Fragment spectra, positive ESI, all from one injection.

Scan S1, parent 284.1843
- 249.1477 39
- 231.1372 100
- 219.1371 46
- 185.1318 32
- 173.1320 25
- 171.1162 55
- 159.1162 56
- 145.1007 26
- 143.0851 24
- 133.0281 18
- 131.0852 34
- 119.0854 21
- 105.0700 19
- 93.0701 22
Peaks explained: 231.1372 C15H19O2+, 219.1371 C14H19O2+, 171.1162 C13H15+, 159.1162 C12H15+. Composition C15H26NO4+; not identified further. tR 8.0 min.

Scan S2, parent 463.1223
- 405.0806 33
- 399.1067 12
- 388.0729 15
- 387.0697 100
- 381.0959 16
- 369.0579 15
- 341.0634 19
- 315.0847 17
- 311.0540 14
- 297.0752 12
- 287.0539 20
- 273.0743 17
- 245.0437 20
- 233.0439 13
Assigned ions: 405.0806 C19H17O10+, 387.0697 C19H15O9+, 245.0437 C13H9O5+. Composition C22H23O11+; not identified further. tR 8.0 min.

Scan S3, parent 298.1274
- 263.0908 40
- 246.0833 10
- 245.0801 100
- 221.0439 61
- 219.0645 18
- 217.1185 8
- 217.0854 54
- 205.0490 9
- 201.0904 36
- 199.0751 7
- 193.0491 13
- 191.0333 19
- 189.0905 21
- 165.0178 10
Ion C14H20NO6+, likely [M+NH4]+ of C14H16O6; structure open. Class: Isocoumarins and derivatives. tR 8.0 min.
Ranked candidates for C14H16O6 [M+NH4]+: CC(O)CC(O)Cc1cc2cc(O)cc(O)c2c(=O)o1 (49%); not listed (51%)

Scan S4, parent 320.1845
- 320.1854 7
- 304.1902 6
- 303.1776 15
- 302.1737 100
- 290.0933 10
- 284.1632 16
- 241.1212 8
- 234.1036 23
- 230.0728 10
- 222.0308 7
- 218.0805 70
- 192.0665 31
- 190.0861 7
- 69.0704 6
Composition C18H26NO4+; not identified further. tR 8.0 min.

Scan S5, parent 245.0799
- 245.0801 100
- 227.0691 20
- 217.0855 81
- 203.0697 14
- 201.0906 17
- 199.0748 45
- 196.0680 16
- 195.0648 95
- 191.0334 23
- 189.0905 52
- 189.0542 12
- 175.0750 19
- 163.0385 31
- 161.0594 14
Peaks explained: 217.0855 C13H13O3+, 199.0748 C13H11O2+, 195.0648 C10H11O4+, 189.0905 C12H13O2+. Composition C14H13O4+; not identified further. tR 8.0 min.

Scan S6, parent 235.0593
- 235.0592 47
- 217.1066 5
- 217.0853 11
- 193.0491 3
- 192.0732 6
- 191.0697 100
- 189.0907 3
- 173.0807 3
Ion C12H11O5+, likely [M+H]+ of C12H10O5; structure open. tR 8.0 min.
Ranked candidates for C12H10O5 [M+H]+: COc1ccc2c(CC(=O)O)cc(=O)oc2c1 (23%); Cc1cc(O)cc2oc(CC(=O)O)cc(=O)c12 (in silico) (4%); 2-(7-hydroxy-8-methyl-2-oxochromen-4-yl)acetic acid, Cc1c(O)ccc2c(CC(=O)O)cc(=O)oc12 (3%); not listed (70%)

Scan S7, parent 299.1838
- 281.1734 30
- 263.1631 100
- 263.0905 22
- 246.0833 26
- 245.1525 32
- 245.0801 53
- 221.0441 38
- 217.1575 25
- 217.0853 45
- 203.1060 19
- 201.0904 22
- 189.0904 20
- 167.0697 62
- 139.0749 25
Fragments: 281.1734 C16H25O4+, 263.1631 C16H23O3+, 245.1525 C16H21O2+, 167.0697 C9H11O3+. Composition C16H27O5+; not identified further. tR 8.1 min.

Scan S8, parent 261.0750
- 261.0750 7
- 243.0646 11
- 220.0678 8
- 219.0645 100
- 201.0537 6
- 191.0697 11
Fragments: 243.0646 C14H11O4+, 219.0645 C12H11O4+, 201.0537 C12H9O3+, 191.0697 C11H11O3+. Composition C14H13O5+; not identified further. tR 8.1 min.

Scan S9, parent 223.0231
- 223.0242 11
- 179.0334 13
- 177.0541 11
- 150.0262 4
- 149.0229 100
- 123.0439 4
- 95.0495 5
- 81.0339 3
Composition C10H7O6+; not identified further. tR 8.1 min.

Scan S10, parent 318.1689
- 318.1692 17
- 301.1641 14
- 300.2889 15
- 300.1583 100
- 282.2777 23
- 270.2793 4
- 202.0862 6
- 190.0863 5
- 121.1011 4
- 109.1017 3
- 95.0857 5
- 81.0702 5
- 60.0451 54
Fragments: 300.1583 C18H22NO3+, 202.0862 C12H12NO2+, 81.0702 C6H9+, 60.0451 C2H6NO+. Composition C18H24NO4+; not identified further. tR 8.1 min.

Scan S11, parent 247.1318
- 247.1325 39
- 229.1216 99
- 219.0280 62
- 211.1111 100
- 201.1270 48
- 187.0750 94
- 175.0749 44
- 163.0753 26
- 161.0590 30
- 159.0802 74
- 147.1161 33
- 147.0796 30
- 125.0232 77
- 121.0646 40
Fragments: 229.1216 C15H17O2+, 211.1111 C15H15O+, 187.0750 C12H11O2+, 125.0232 C6H5O3+. Composition C15H19O3+; not identified further. tR 8.2 min.

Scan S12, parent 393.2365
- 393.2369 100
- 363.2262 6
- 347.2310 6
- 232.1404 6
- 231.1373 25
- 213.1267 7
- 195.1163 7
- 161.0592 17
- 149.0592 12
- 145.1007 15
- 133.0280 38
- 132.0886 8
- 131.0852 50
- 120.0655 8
Peaks explained: 231.1373 C15H19O2+, 133.0280 C8H5O2+, 131.0852 C10H11+. Ion C21H33N2O5+, likely [M+H]+ of C21H32N2O5; structure open. tR 8.2 min.

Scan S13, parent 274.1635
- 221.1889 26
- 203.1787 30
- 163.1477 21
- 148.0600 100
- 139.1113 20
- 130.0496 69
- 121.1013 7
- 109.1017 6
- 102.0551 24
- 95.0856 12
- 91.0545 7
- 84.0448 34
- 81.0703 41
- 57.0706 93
Fragments: 148.0600 C5H10NO4+, 130.0496 C5H8NO3+, 102.0551 C4H8NO2+, 84.0448 C4H6NO+, 81.0703 C6H9+, 57.0706 C4H9+. Ion C13H24NO5+, likely [M+H]+ of C13H23NO5; structure open. Class: Carboxylic acids and derivatives. tR 8.2 min.
Ranked candidates for C13H23NO5 [M+H]+: Glu-C8:0, CCCCCCCC(=O)NC(CCC(=O)O)C(=O)O (10%); not listed (90%)

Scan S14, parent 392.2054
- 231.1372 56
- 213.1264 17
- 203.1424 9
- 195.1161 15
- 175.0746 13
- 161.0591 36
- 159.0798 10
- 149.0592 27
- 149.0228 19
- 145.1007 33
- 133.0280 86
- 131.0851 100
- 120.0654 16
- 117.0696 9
Fragment formulas: 133.0280 C8H5O2+, 131.0851 C10H11+. Level 3: related to the [M+H-H2O]+ ion of Berkedrimane B, CC(=O)NC(C(=O)OC1CCC(C)(C)C2CC=C3C(=O)OCC3(O)C12C)C(C)C, with +O -CH2 (+1.9793 Da). That gives C21H30NO6+. Treat the relationship as a lead only. tR 8.2 min.

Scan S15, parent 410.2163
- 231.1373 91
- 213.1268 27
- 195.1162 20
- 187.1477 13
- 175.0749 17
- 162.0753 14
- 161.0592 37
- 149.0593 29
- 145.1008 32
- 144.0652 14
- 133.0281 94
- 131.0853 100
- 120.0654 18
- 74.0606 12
Fragments: 231.1373 C15H19O2+, 133.0281 C8H5O2+, 131.0853 C10H11+. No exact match. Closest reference: Berkedrimane B, CC(=O)NC(C(=O)OC1CCC(C)(C)C2CC=C3C(=O)OCC3(O)C12C)C(C)C ([M+H]+ 408.2381), shifted by +1.9793 (+O -CH2). So [M+H]+ of C21H31NO7. tR 8.2 min.

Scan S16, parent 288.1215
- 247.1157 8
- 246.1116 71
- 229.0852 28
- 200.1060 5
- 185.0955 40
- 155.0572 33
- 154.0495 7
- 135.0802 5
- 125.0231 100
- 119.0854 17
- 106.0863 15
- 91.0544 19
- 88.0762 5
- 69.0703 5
Losses: C2H2O (ketene) to 246.1116. [M+H]+ of C16H17NO4. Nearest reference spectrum Pyrophen, COc1cc(C(Cc2ccccc2)NC(C)=O)oc(=O)c1; the fit is partial, so an isomer is as likely. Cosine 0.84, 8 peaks. tR 8.2 min.

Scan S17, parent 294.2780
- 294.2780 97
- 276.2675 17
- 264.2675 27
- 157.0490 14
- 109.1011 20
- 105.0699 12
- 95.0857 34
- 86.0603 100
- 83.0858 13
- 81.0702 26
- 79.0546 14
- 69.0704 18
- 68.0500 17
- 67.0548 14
Fragments: 264.2675 C18H34N+, 95.0857 C7H11+, 86.0603 C4H8NO+, 81.0702 C6H9+. Composition C19H36NO+; not identified further. tR 8.2 min.

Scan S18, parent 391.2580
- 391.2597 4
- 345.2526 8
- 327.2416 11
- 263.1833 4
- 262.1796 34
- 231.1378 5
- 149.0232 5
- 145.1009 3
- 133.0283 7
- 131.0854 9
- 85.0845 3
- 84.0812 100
Assigned ions: 262.1796 C16H24NO2+, 84.0812 C5H10N+. Composition C22H35N2O4+; not identified further. tR 8.2 min.

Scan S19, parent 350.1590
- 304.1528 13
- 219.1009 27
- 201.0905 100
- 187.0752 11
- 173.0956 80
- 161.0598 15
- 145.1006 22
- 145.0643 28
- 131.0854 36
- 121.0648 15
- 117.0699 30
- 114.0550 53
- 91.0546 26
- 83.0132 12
Fragments: 201.0905 C13H13O2+, 173.0956 C12H13O+, 114.0550 C5H8NO2+. Best ion formula, uncertain: C18H24NO6+. tR 8.3 min.

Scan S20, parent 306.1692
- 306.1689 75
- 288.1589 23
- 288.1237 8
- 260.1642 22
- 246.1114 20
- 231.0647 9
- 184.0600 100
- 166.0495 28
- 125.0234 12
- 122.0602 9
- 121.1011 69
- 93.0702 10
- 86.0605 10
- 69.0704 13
Fragments: 288.1589 C17H22NO3+, 184.0600 C8H10NO4+, 166.0495 C8H8NO3+, 121.1011 C9H13+. Ion C17H24NO4+, likely [M+H]+ of C17H23NO4; structure open. tR 8.3 min.
Ranked candidates for C17H23NO4 [M+H]+: Iqalisetin A, CC1NC(=O)C(=C(O)C2C(C)C=CC3CC(O)CCC32)C1=O (16%); CCCCCCC=CC=CC=CC(O)=C1C(=O)CN(O)C1=O (5%); pyranonigrin J, CCCCCC=CC=CC=CC(O)=C1C(=O)NC(CO)C1=O (4%); not listed (75%)

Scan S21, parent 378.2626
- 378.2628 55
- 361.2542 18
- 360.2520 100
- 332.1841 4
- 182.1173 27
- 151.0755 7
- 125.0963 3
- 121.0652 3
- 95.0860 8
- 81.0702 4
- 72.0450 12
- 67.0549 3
Fragment formulas: 360.2520 C22H34NO3+, 182.1173 C10H16NO2+, 95.0860 C7H11+, 72.0450 C3H6NO+. Composition C22H36NO4+; not identified further. tR 8.3 min.

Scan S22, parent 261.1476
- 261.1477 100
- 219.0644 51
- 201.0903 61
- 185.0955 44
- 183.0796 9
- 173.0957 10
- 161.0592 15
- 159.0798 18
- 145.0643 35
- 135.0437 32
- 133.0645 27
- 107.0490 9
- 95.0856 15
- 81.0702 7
Main product ions: 201.0903 C13H13O2+, 185.0955 C13H13O+, 159.0798 C11H11O+, 145.0643 C10H9O+, 135.0437 C8H7O2+, 133.0645 C9H9O+. Composition C16H21O3+; not identified further. tR 8.3 min.

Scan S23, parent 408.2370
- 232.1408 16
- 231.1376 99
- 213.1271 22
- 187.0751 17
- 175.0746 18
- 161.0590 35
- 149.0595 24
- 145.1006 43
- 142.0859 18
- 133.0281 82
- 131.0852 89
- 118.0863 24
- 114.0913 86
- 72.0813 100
Fragment formulas: 231.1376 C15H19O2+, 131.0852 C10H11+, 72.0813 C4H10N+. Ion C22H34NO6+, likely [M+H]+ of C22H33NO6; structure open. Class: Naphthofurans. tR 8.3 min.
Ranked candidates for C22H33NO6 [M+H]+: Berkedrimane B, CC(=O)NC(C(=O)OC1CCC(C)(C)C2CC=C3C(=O)OCC3(O)C12C)C(C)C (46%); Minioluteumide D, CC(=O)NC(C(=O)OC1CCC(C)(C)C2CC(O)C3=C(COC3=O)C12C)C(C)C (8%); not listed (46%)

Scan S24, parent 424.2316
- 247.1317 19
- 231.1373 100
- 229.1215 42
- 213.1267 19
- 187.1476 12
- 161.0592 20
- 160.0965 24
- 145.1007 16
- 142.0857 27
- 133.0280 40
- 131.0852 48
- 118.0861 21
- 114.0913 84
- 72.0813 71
Assigned ions: 231.1373 C15H19O2+, 114.0913 C6H12NO+, 72.0813 C4H10N+. Level 3: related to the [M+H-H2O]+ ion of Berkedrimane B, CC(=O)NC(C(=O)OC1CCC(C)(C)C2CC=C3C(=O)OCC3(O)C12C)C(C)C, with +H2O2 (+34.0055 Da). That gives C22H34NO7+. Treat the relationship as a lead only. tR 8.3 min.

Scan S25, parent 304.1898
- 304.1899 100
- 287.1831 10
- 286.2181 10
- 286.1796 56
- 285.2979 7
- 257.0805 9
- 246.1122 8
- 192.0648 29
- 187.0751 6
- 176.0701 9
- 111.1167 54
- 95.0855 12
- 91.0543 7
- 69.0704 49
Assigned ions: 286.1796 C18H24NO2+, 192.0648 C10H10NO3+, 111.1167 C8H15+, 69.0704 C5H9+. Composition C18H26NO3+; not identified further. tR 8.3 min.

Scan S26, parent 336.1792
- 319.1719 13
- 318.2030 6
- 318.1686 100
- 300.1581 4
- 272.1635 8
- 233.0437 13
Best ion formula, uncertain: C18H26NO5+. tR 8.3 min.
Ranked candidates for C18H25NO5 [M+H]+: CC1CC(C2CCC34OC(CCC35CC(C)C(=O)O5)CN24)OC1=O (13%); not listed (87%)

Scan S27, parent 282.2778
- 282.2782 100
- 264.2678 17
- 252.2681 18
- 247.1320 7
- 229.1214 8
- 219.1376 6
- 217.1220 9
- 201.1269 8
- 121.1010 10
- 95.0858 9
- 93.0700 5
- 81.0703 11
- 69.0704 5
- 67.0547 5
Composition C18H36NO+; not identified further. tR 8.3 min.

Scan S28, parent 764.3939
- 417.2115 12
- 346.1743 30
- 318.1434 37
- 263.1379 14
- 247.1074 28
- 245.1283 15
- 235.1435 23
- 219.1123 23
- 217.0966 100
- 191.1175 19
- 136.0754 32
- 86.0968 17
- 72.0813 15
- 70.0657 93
[M+H]+ of C39H53N7O9; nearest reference CCC(C)C1NC(=O)C2CCCN2C(=O)C(C(C)C)NC(=O)c2ccccc2NC(=O)C(Cc2ccc(O)cc2)NC(=O)C(C)NC(=O)C(C(C)O)NC1=O, or a close isomer. tR 8.3 min.

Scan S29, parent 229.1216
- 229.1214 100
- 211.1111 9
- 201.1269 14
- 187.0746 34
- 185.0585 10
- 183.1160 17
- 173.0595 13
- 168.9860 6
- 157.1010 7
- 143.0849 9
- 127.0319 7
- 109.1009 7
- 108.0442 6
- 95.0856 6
Fragments: 201.1269 C14H17O+, 187.0746 C12H11O2+, 183.1160 C14H15+. Composition C15H17O2+; not identified further. tR 8.4 min.

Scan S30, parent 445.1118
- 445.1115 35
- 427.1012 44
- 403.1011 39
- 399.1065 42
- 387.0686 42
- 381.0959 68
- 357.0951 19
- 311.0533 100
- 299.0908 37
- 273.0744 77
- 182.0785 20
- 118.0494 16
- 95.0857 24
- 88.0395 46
Assigned ions: 427.1012 C22H19O9+, 403.1011 C20H19O9+, 399.1065 C21H19O8+, 381.0959 C21H17O7+, 311.0533 C17H11O6+, 273.0744 C15H13O5+. Ion C22H21O10+, likely [M+H]+ of C22H20O10; structure open. tR 8.4 min.

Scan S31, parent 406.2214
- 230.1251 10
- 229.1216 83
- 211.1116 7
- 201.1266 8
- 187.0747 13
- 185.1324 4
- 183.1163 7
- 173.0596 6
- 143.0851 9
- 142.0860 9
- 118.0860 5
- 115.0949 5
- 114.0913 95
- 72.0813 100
Fragment formulas: 114.0913 C6H12NO+, 72.0813 C4H10N+. Ion C22H32NO6+, likely [M+H]+ of C22H31NO6; structure open. tR 8.4 min.

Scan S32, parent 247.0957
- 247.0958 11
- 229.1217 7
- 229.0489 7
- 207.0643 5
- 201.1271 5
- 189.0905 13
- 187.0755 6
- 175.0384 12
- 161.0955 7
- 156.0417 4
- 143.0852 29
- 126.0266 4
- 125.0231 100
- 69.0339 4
Assigned ions: 189.0905 C12H13O2+, 175.0384 C10H7O3+, 143.0852 C11H11+, 125.0231 C6H5O3+. Ion C14H15O4+, likely [M+H]+ of C14H14O4; structure open. Class: Kavalactones. tR 8.4 min.
Ranked candidates for C14H14O4 [M+H]+: aspergillusol, COc1cc(C(O)Cc2ccccc2)oc(=O)c1 (40%); not listed (60%)

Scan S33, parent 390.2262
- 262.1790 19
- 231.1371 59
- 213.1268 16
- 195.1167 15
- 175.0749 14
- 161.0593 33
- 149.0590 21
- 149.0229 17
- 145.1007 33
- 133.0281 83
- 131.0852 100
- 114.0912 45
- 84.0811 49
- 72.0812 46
Fragments: 231.1371 C15H19O2+, 133.0281 C8H5O2+, 131.0852 C10H11+, 114.0912 C6H12NO+, 84.0811 C5H10N+, 72.0812 C4H10N+. Composition C22H32NO5+; not identified further. tR 8.4 min.

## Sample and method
Organisms in the study include: Bacteria, Fungi
Acquired on: Q Exactive Plus
Setting: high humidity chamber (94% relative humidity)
Material: building material coupon swab
Title: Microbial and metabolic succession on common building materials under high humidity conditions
Keywords: metabolomics, built environment
